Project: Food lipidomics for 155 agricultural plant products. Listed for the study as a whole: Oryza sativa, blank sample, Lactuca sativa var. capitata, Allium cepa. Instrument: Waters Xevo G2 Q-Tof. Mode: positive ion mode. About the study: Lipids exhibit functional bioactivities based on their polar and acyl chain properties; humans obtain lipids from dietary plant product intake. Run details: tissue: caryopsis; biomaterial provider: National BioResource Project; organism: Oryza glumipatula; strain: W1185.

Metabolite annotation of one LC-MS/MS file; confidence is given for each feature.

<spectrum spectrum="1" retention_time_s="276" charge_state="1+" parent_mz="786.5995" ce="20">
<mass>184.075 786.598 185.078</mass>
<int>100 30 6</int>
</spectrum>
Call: The ion is C44H85NO8P+. Likely class: Glycerophospholipids. Estimated probability 1.00.

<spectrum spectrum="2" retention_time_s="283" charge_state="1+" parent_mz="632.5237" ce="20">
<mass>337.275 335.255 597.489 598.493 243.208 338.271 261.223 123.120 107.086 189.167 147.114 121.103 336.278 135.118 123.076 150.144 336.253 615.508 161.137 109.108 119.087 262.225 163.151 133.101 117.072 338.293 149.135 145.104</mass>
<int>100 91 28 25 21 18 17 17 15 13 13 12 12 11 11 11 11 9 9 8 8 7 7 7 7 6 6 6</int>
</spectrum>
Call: Head-group and chain ions give diacylglycerol: DG 18:2_18:3, C39H66O5, [M+NH4]+. Double-bond positions are not determined.
Peaks: 107.086 = C8H11+; 133.101 = C10H13+; 135.118 = C10H15+; 261.223 = C18H29O+; 336.253 = C20H34NO3+; 337.275 = C21H37O3+; 338.271 = C20H36NO3+; 597.489 = C39H65O4+ (loss of H2O + NH3)

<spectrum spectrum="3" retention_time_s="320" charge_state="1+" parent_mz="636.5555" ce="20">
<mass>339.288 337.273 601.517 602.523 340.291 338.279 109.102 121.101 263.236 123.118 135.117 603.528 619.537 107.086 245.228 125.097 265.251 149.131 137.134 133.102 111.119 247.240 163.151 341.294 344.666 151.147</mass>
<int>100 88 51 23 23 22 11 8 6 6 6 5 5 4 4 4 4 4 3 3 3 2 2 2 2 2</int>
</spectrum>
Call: Level 3: DG 18:1_18:2 | C39H70O5 | [M+NH4]+.
Peaks: 107.086 = C8H11+; 109.102 = C8H13+; 121.101 = C9H13+; 123.118 = C9H15+; 135.117 = C10H15+; 263.236 = C18H31O+; 337.273 = C21H37O3+; 339.288 = C21H39O3+; 601.517 = C39H69O4+ (loss of H2O + NH3)
